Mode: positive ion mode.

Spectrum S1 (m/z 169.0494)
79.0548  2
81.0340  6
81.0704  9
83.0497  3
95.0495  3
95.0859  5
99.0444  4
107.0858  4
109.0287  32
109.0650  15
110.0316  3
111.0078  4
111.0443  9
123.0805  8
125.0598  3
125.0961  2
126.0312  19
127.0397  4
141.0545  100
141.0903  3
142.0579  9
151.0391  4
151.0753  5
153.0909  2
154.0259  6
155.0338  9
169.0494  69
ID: Ion formula C8H9O4+; adduct and structure open. Observed at 1.7 min.
Assigned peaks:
  81.0340 C5H5O+ (C3H4O3 lost)
  81.0704 C6H9+ (C2O4 lost)
  109.0287 C6H5O2+ (C2H4O2 lost)
  111.0078 C5H3O3+ (C3H6O lost)
  111.0443 C6H7O2+ (C2H2O2 lost)
  126.0312 C6H6O3+•
  141.0545 C7H9O3+ (CO lost)
  151.0391 C8H7O3+ (H2O lost)
  155.0338 C7H7O4+ (CH2 lost)
  169.0494 C8H9O4+ precursor

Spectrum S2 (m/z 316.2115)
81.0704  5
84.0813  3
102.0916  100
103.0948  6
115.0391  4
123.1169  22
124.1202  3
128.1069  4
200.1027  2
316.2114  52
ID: Likely formula C16H29NO5 ([M+H]+, ion C16H30NO5+). Observed at 1.7 min.
Structure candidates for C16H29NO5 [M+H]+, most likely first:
  COC(=O)CCC(=O)OCCN1C(C)(C)CC(O)CC1(C)C 0.11
  CC1(C)CC(OC(=O)CCCC(=O)O)CC(C)(C)N1CCO (in silico) 0.03
  COC(=O)CCC(=O)OC1CC(C)(C)N(CCO)C(C)(C)C1 (in silico) 0.03
  something else 0.83
Assigned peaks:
  81.0704 C6H9+
  102.0916 C5H12NO+
  115.0391 C5H7O3+
  123.1169 C9H15+
  316.2114 C16H30NO5+ precursor

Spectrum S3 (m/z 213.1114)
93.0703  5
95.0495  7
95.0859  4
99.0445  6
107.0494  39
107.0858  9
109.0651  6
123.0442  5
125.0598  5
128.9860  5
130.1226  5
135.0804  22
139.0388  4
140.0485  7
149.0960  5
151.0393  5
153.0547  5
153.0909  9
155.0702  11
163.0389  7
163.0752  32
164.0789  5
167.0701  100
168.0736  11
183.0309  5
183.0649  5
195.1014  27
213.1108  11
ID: Ion formula C11H17O4+; adduct and structure open. Observed at 1.7 min.
Assigned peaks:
  93.0703 C7H9+
  95.0495 C6H7O+
  95.0859 C7H11+
  99.0445 C5H7O2+
  107.0494 C7H7O+
  107.0858 C8H11+
  109.0651 C7H9O+
  123.0442 C7H7O2+ (C4H10O2 lost)
  125.0598 C7H9O2+ (C4H8O2 lost)
  135.0804 C9H11O+ (C2H6O3 lost)
  139.0388 C7H7O3+ (C4H10O lost)
  149.0960 C10H13O+ (CH2O2 + H2O lost)
  151.0393 C8H7O3+ (C3H10O lost)
  153.0547 C8H9O3+ (C3H8O lost)
  153.0909 C9H13O2+ (C2H4O2 lost)
  155.0702 C8H11O3+ (C3H6O lost)
  163.0752 C10H11O2+ (CH6O2 lost)
  167.0701 C9H11O3+ (C2H6O lost)
  183.0649 C9H11O4+ (C2H6 lost)
  195.1014 C11H15O3+ (H2O lost)
  213.1108 C11H17O4+ precursor

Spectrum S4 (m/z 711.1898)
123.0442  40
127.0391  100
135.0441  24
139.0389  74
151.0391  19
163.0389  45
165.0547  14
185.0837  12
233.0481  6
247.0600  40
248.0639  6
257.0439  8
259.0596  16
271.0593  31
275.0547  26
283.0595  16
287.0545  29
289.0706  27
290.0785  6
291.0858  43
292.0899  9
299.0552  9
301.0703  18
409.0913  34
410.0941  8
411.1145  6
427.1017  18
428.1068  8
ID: Likely formula C35H34O16 ([M+H]+, ion C35H35O16+). Observed at 1.8 min.
Structure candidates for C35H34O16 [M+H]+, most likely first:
  Oc1cc(O)c2c(c1)OC(c1ccc(O)c(O)c1)C(OC1OCC(O)C(O)C1O)C2c1c(O)cc(O)c2c1OC(c1ccc(O)c(O)c1)C(O)C2 (in silico) 0.16
  Oc1cc(O)c2c(c1)OC(c1ccc(O)c(O)c1)C(O)C2c1c(OC2OCC(O)C(O)C2O)cc(O)c2c1OC(c1ccc(O)c(O)c1)C(O)C2 0.06
  something else 0.78
Assigned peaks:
  123.0442 C7H7O2+
  127.0391 C6H7O3+
  135.0441 C8H7O2+
  139.0389 C7H7O3+
  151.0391 C8H7O3+
  163.0389 C9H7O3+
  165.0547 C9H9O3+
  247.0600 C13H11O5+
  257.0439 C14H9O5+
  259.0596 C14H11O5+
  271.0593 C15H11O5+
  275.0547 C14H11O6+
  283.0595 C16H11O5+
  287.0545 C15H11O6+
  289.0706 C15H13O6+
  291.0858 C15H15O6+
  299.0552 C16H11O6+
  301.0703 C16H13O6+
  409.0913 C22H17O8+
  411.1145 C15H23O13+
  427.1017 C22H19O9+

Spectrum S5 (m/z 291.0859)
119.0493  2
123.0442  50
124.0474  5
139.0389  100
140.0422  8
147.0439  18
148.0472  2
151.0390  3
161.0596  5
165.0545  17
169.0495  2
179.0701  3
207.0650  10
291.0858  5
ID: C15H14O6, seen as [M+H]+. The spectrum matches epicatechin, Oc1cc(O)c2c(c1)OC(c1ccc(O)c(O)c1)C(O)C2 (MSI level 2). Could also be 3`,4,4`,5,7-Pentahydroxyflavan (Oc1cc(O)c2c(c1)OC(c1ccc(O)c(O)c1)CC2O). Possibly an in-source product of S4. Observed at 1.8 min.
Assigned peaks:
  119.0493 C8H7O+
  123.0442 C7H7O2+
  139.0389 C7H7O3+
  147.0439 C9H7O2+
  151.0390 C8H7O3+
  161.0596 C10H9O2+
  165.0545 C9H9O3+
  169.0495 C8H9O4+
  179.0701 C10H11O3+
  207.0650 C11H11O4+ (C4H4O2 lost)
  291.0858 C15H15O6+ precursor

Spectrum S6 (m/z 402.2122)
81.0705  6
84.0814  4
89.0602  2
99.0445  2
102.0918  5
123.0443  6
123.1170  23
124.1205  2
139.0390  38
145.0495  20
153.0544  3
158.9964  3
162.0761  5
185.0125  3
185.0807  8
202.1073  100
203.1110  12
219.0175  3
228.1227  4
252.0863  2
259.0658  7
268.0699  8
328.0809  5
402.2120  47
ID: Likely formula C19H31NO8 ([M+H]+, ion C19H32NO8+). Observed at 1.8 min.
Structure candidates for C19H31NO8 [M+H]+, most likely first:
  CC1(C)CC(OC(=O)CCC(=O)O)CC(C)(C)N1CCOC(=O)CCC(=O)O (in silico) 0.21
  something else 0.79
Assigned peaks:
  81.0705 C6H9+
  84.0814 C5H10N+
  102.0918 C5H12NO+
  123.0443 C7H7O2+
  123.1170 C9H15+
  139.0390 C7H7O3+
  145.0495 C6H9O4+
  162.0761 C6H12NO4+
  185.0807 C9H13O4+
  202.1073 C9H16NO4+
  402.2120 C19H32NO8+ precursor

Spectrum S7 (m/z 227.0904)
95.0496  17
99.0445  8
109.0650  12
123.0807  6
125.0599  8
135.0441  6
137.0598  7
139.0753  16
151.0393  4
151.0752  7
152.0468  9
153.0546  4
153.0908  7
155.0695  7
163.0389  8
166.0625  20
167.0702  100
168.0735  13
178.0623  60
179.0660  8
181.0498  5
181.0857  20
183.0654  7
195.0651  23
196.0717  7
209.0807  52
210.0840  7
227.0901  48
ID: Ion formula C11H15O5+; adduct and structure open. May be an in-source fragment. Observed at 1.8 min.
Assigned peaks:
  95.0496 C6H7O+
  99.0445 C5H7O2+
  109.0650 C7H9O+
  123.0807 C8H11O+
  125.0599 C7H9O2+
  135.0441 C8H7O2+ (C3H8O3 lost)
  137.0598 C8H9O2+ (C3H6O3 lost)
  139.0753 C8H11O2+ (C3H4O3 lost)
  151.0393 C8H7O3+ (C3H8O2 lost)
  151.0752 C9H11O2+ (C2H4O3 lost)
  153.0546 C8H9O3+ (C3H6O2 lost)
  153.0908 C9H13O2+ (C2H2O3 lost)
  155.0695 C8H11O3+ (C3H4O2 lost)
  163.0389 C9H7O3+ (C2H8O2 lost)
  166.0625 C9H10O3+•
  167.0702 C9H11O3+ (C2H4O2 lost)
  178.0623 C10H10O3+•
  181.0498 C9H9O4+ (C2H6O lost)
  181.0857 C10H13O3+ (CH2O2 lost)
  183.0654 C9H11O4+ (C2H4O lost)
  195.0651 C10H11O4+ (CH4O lost)
  209.0807 C11H13O4+ (H2O lost)
  227.0901 C11H15O5+ precursor

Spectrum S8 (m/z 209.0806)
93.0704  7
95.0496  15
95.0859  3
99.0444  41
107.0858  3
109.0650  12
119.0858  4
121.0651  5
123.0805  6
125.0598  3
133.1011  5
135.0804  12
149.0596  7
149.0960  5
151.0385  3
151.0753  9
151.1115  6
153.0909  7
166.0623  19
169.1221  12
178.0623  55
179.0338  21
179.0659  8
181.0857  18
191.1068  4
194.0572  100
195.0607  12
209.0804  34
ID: Ion formula C11H13O4+; adduct and structure open. Observed at 1.8 min.
Assigned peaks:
  93.0704 C7H9+
  95.0496 C6H7O+
  99.0444 C5H7O2+
  109.0650 C7H9O+
  119.0858 C9H11+ (C2H2O4 lost)
  121.0651 C8H9O+ (C3H4O3 lost)
  123.0805 C8H11O+ (C3H2O3 lost)
  135.0804 C9H11O+ (C2H2O3 lost)
  149.0596 C9H9O2+ (C2H4O2 lost)
  151.0753 C9H11O2+ (C2H2O2 lost)
  153.0909 C9H13O2+ (C2O2 lost)
  166.0623 C9H10O3+•
  178.0623 C10H10O3+•
  179.0338 C9H7O4+ (C2H6 lost)
  181.0857 C10H13O3+ (CO lost)
  194.0572 C10H10O4+•
  209.0804 C11H13O4+ precursor

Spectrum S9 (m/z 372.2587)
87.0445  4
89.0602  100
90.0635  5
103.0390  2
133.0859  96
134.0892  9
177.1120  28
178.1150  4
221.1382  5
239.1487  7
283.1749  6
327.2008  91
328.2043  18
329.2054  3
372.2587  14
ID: Likely formula C16H34O8 ([M+NH4]+, ion C16H38NO8+). Observed at 1.8 min.
Structure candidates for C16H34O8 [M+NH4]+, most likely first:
  CCOCCOCCOCCOCCOCCOCCOCCO 0.20
  something else 0.80
Assigned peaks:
  89.0602 C4H9O2+
  177.1120 C8H17O4+
  239.1487 C10H23O6+
  283.1749 C12H27O7+ (C4H11NO lost)
  327.2008 C14H31O8+ (C2H7N lost)
  372.2587 C16H38NO8+ precursor

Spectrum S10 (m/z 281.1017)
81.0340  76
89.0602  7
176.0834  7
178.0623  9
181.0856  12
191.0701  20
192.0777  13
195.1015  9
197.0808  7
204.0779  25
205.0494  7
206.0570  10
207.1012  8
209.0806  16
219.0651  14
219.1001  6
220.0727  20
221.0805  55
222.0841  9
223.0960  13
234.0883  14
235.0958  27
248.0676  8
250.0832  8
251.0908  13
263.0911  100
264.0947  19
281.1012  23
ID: Ion formula C14H17O6+; adduct and structure open. Observed at 1.8 min.
Assigned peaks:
  81.0340 C5H5O+
  89.0602 C4H9O2+
  181.0856 C10H13O3+
  191.0701 C11H11O3+ (C3H6O3 lost)
  192.0777 C11H12O3+•
  195.1015 C11H15O3+ (C3H2O3 lost)
  197.0808 C10H13O4+ (C4H4O2 lost)
  204.0779 C12H12O3+•
  205.0494 C11H9O4+ (C3H8O2 lost)
  206.0570 C11H10O4+•
  207.1012 C12H15O3+ (C2H2O3 lost)
  209.0806 C11H13O4+ (C3H4O2 lost)
  219.0651 C12H11O4+ (C2H6O2 lost)
  220.0727 C12H12O4+•
  221.0805 C12H13O4+ (C2H4O2 lost)
  223.0960 C12H15O4+ (C2H2O2 lost)
  234.0883 C13H14O4+•
  235.0958 C13H15O4+ (CH2O2 lost)
  251.0908 C13H15O5+ (CH2O lost)
  263.0911 C14H15O5+ (H2O lost)
  281.1012 C14H17O6+ precursor

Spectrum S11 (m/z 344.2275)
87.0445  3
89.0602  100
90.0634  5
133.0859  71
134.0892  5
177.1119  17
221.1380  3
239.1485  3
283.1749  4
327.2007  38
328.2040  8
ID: [M+NH4]+ of C14H30O8: heptaethylene glycol, OCCOCCOCCOCCOCCOCCOCCO. Observed at 1.8 min.
Structure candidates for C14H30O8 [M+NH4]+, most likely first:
  heptaethylene glycol, OCCOCCOCCOCCOCCOCCOCCO 0.96
  something else 0.04
Assigned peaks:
  89.0602 C4H9O2+ (*CCOCCO)
  177.1119 C8H17O4+ (*CCOCCOCCOCCO)
  327.2007 C14H31O8+ (NH3 lost)

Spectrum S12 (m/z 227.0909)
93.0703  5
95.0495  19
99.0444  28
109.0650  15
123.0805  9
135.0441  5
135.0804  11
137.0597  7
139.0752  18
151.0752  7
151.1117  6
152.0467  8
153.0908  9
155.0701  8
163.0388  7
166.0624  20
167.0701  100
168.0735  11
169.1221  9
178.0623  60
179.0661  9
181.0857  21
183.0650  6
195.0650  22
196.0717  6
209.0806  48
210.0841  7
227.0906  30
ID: Ion formula C11H15O5+; adduct and structure open. May be an in-source fragment. Observed at 1.9 min.
Assigned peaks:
  93.0703 C7H9+
  95.0495 C6H7O+
  99.0444 C5H7O2+
  109.0650 C7H9O+
  123.0805 C8H11O+
  135.0441 C8H7O2+ (C3H8O3 lost)
  135.0804 C9H11O+ (C2H4O4 lost)
  137.0597 C8H9O2+ (C3H6O3 lost)
  139.0752 C8H11O2+ (C3H4O3 lost)
  151.0752 C9H11O2+ (C2H4O3 lost)
  153.0908 C9H13O2+ (C2H2O3 lost)
  155.0701 C8H11O3+ (C3H4O2 lost)
  163.0388 C9H7O3+ (C2H8O2 lost)
  166.0624 C9H10O3+•
  167.0701 C9H11O3+ (C2H4O2 lost)
  178.0623 C10H10O3+•
  181.0857 C10H13O3+ (CH2O2 lost)
  183.0650 C9H11O4+ (C2H4O lost)
  195.0650 C10H11O4+ (CH4O lost)
  209.0806 C11H13O4+ (H2O lost)
  227.0906 C11H15O5+ precursor

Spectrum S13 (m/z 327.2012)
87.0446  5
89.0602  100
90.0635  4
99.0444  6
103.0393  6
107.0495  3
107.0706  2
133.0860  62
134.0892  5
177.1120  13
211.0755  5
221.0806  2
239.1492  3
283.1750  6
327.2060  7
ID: Ion formula C14H31O8+; adduct and structure open. Observed at 1.9 min.
Assigned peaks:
  87.0446 C4H7O2+
  89.0602 C4H9O2+
  99.0444 C5H7O2+
  103.0393 C4H7O3+
  177.1120 C8H17O4+
  283.1750 C12H27O7+ (C2H4O lost)

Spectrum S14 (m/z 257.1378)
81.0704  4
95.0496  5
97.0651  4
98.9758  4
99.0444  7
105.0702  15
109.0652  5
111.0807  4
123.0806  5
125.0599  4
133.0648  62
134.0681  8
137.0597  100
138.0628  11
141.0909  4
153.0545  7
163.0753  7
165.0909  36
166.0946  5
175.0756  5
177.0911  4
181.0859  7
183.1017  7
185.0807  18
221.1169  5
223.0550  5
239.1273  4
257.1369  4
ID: Likely formula C13H20O5 ([M+H]+, ion C13H21O5+). Observed at 1.9 min.
Structure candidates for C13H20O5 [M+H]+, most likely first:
  2-[4-(3-Hydroxypropyl)-2-methoxyphenoxy]-1,3-propanediol, COc1cc(CCCO)ccc1OC(CO)CO 0.18
  something else 0.82
Assigned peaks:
  95.0496 C6H7O+
  99.0444 C5H7O2+
  105.0702 C8H9+
  109.0652 C7H9O+
  111.0807 C7H11O+
  123.0806 C8H11O+
  125.0599 C7H9O2+
  133.0648 C9H9O+
  137.0597 C8H9O2+
  153.0545 C8H9O3+
  163.0753 C10H11O2+ (C3H10O3 lost)
  165.0909 C10H13O2+ (C3H8O3 lost)
  175.0756 C11H11O2+ (C2H10O3 lost)
  181.0859 C10H13O3+ (C3H8O2 lost)
  183.1017 C10H15O3+ (C3H6O2 lost)
  185.0807 C9H13O4+ (C4H8O lost)
  221.1169 C13H17O3+ (2 H2O lost)
  257.1369 C13H21O5+ precursor

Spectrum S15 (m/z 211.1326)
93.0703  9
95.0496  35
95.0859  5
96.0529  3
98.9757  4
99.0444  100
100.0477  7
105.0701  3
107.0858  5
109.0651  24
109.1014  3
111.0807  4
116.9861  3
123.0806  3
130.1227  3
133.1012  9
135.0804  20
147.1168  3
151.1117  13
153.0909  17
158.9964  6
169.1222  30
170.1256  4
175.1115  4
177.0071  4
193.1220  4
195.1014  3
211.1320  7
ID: Ion formula C12H19O3+; adduct and structure open. Observed at 1.9 min.
Assigned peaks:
  93.0703 C7H9+
  95.0496 C6H7O+
  95.0859 C7H11+
  99.0444 C5H7O2+
  107.0858 C8H11+
  109.0651 C7H9O+
  111.0807 C7H11O+
  135.0804 C9H11O+ (C3H8O2 lost)
  151.1117 C10H15O+ (C2H4O2 lost)
  153.0909 C9H13O2+ (C3H6O lost)
  169.1222 C10H17O2+ (C2H2O lost)
  175.1115 C12H15O+ (2 H2O lost)
  193.1220 C12H17O2+ (H2O lost)
  211.1320 C12H19O3+ precursor

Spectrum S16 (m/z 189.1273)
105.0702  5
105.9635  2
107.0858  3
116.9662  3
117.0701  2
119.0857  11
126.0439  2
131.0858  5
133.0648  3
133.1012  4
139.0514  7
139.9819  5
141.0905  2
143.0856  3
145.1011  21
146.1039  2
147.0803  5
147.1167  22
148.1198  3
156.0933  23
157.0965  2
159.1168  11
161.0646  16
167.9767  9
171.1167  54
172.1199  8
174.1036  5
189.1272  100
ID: Ion formula C13H17O+; adduct and structure open. Observed at 1.9 min.
Assigned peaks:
  105.0702 C8H9+ (C5H8O lost)
  107.0858 C8H11+ (C5H6O lost)
  119.0857 C9H11+ (C4H6O lost)
  131.0858 C10H11+ (C3H6O lost)
  133.0648 C9H9O+ (C4H8 lost)
  143.0856 C11H11+ (C2H6O lost)
  145.1011 C11H13+ (C2H4O lost)
  147.0803 C10H11O+ (C3H6 lost)
  147.1167 C11H15+ (C2H2O lost)
  156.0933 C12H12+•
  159.1168 C12H15+ (CH2O lost)
  171.1167 C13H15+ (H2O lost)
  189.1272 C13H17O+ precursor

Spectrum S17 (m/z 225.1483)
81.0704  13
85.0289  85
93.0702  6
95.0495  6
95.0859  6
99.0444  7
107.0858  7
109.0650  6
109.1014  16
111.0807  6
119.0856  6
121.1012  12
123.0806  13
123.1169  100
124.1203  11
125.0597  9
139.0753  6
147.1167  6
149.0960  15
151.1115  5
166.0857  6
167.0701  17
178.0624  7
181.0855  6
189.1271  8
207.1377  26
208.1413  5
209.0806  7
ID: Ion formula C13H21O3+; adduct and structure open. Observed at 1.9 min.
Assigned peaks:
  81.0704 C6H9+
  85.0289 C4H5O2+
  93.0702 C7H9+
  95.0495 C6H7O+
  95.0859 C7H11+
  99.0444 C5H7O2+
  107.0858 C8H11+
  109.0650 C7H9O+
  109.1014 C8H13+
  111.0807 C7H11O+
  119.0856 C9H11+
  121.1012 C9H13+
  123.0806 C8H11O+
  123.1169 C9H15+
  125.0597 C7H9O2+
  139.0753 C8H11O2+ (C5H10O lost)
  147.1167 C11H15+ (C2H6O3 lost)
  149.0960 C10H13O+ (C3H8O2 lost)
  151.1115 C10H15O+ (C3H6O2 lost)
  167.0701 C9H11O3+ (C4H10 lost)
  181.0855 C10H13O3+ (C3H8 lost)
  189.1271 C13H17O+ (2 H2O lost)
  207.1377 C13H19O2+ (H2O lost)

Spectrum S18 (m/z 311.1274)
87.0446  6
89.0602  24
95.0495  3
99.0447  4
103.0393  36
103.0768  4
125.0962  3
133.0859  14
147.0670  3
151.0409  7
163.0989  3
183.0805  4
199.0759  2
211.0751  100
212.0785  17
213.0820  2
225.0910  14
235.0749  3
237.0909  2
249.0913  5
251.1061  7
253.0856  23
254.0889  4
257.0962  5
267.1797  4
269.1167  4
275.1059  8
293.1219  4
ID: Ion formula probably C19H19O4+. Another ion of the same compound would help confirm this. Observed at 2.0 min.
Assigned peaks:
  87.0446 C4H7O2+
  103.0393 C4H7O3+
  211.0751 C14H11O2+
  225.0910 C15H13O2+ (C4H6O2 lost)
  249.0913 C17H13O2+ (C2H6O2 lost)
  251.1061 C17H15O2+ (C2H4O2 lost)
  253.0856 C16H13O3+ (C3H6O lost)
  257.0962 C19H13O+ (3 H2O lost)
  269.1167 C17H17O3+ (C2H2O lost)
  275.1059 C19H15O2+ (2 H2O lost)

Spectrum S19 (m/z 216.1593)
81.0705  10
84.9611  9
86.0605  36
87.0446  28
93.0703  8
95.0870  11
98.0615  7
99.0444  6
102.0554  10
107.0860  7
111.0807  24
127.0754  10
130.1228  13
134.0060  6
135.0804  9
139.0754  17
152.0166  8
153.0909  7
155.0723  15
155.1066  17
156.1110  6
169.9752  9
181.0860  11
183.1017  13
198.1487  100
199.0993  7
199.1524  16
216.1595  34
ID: Likely formula C11H21NO3 ([M+H]+, ion C11H22NO3+). Observed at 2.0 min.
Assigned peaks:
  81.0705 C6H9+
  86.0605 C4H8NO+
  87.0446 C4H7O2+
  93.0703 C7H9+
  99.0444 C5H7O2+
  102.0554 C4H8NO2+
  107.0860 C8H11+
  111.0807 C7H11O+
  127.0754 C7H11O2+ (C4H11NO lost)
  130.1228 C7H16NO+ (C4H6O2 lost)
  135.0804 C9H11O+ (C2H11NO2 lost)
  139.0754 C8H11O2+ (C3H11NO lost)
  153.0909 C9H13O2+ (C2H9NO lost)
  155.1066 C9H15O2+ (C2H7NO lost)
  198.1487 C11H20NO2+ (H2O lost)
  216.1595 C11H22NO3+ precursor

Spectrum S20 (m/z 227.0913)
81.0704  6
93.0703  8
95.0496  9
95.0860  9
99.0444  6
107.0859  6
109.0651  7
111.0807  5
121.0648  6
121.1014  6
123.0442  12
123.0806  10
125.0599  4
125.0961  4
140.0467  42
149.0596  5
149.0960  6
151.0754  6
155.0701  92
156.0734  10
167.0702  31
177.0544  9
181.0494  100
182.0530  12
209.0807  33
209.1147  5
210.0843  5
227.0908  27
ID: Likely formula C11H14O5 ([M+H]+, ion C11H15O5+). Observed at 2.0 min.
Structure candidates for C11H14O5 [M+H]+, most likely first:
  COc1cc(C(=O)CCO)cc(OC)c1O 0.40
  something else 0.60
Assigned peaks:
  81.0704 C6H9+
  93.0703 C7H9+
  95.0496 C6H7O+
  95.0860 C7H11+
  99.0444 C5H7O2+
  107.0859 C8H11+
  109.0651 C7H9O+
  111.0807 C7H11O+
  121.0648 C8H9O+
  121.1014 C9H13+
  123.0442 C7H7O2+
  123.0806 C8H11O+
  125.0599 C7H9O2+
  140.0467 C7H8O3+•
  149.0596 C9H9O2+ (C2H6O3 lost)
  149.0960 C10H13O+ (CH2O4 lost)
  151.0754 C9H11O2+ (C2H4O3 lost)
  155.0701 C8H11O3+ (C3H4O2 lost)
  167.0702 C9H11O3+ (C2H4O2 lost)
  177.0544 C10H9O3+ (CH6O2 lost)
  181.0494 C9H9O4+ (C2H6O lost)
  209.0807 C11H13O4+ (H2O lost)
  227.0908 C11H15O5+ precursor

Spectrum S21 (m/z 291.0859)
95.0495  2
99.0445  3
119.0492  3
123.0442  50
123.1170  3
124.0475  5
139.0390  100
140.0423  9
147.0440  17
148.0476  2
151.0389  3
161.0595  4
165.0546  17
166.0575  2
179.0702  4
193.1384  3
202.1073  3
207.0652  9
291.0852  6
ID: [M+H]+, C15H14O6, Oc1cc(O)c2c(c1)OC(c1ccc(O)c(O)c1)C(O)C2, epicatechin [level 2] Alternative with the same formula: 3`,4,4`,5,7-Pentahydroxyflavan (Oc1cc(O)c2c(c1)OC(c1ccc(O)c(O)c1)CC2O). Observed at 2.0 min.
Assigned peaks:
  95.0495 C6H7O+
  119.0492 C8H7O+
  123.0442 C7H7O2+
  139.0390 C7H7O3+
  147.0440 C9H7O2+
  151.0389 C8H7O3+
  161.0595 C10H9O2+
  165.0546 C9H9O3+
  179.0702 C10H11O3+
  207.0652 C11H11O4+ (C4H4O2 lost)
  291.0852 C15H15O6+ precursor

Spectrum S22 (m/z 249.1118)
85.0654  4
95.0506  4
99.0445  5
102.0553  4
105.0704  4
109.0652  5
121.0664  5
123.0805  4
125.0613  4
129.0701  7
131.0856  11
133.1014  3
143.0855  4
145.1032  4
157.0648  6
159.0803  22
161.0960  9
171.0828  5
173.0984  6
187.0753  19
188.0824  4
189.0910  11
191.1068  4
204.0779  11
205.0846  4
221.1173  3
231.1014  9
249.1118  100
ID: Ion formula C14H17O4+; adduct and structure open. Observed at 2.1 min.
Assigned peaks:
  85.0654 C5H9O+
  99.0445 C5H7O2+
  105.0704 C8H9+
  109.0652 C7H9O+
  123.0805 C8H11O+
  129.0701 C10H9+
  131.0856 C10H11+
  143.0855 C11H11+
  157.0648 C11H9O+ (C3H8O3 lost)
  159.0803 C11H11O+ (C3H6O3 lost)
  161.0960 C11H13O+ (C3H4O3 lost)
  187.0753 C12H11O2+ (C2H6O2 lost)
  189.0910 C12H13O2+ (C2H4O2 lost)
  191.1068 C12H15O2+ (C2H2O2 lost)
  204.0779 C12H12O3+•
  221.1173 C13H17O3+ (CO lost)
  231.1014 C14H15O3+ (H2O lost)
  249.1118 C14H17O4+ precursor

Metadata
Listed for the study as a whole: Homo sapiens, environmental samples
Instrument: Orbitrap (Q-Exactive)
Preparation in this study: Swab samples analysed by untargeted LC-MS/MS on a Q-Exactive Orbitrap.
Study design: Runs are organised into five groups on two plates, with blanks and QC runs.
Material: swab
Accession: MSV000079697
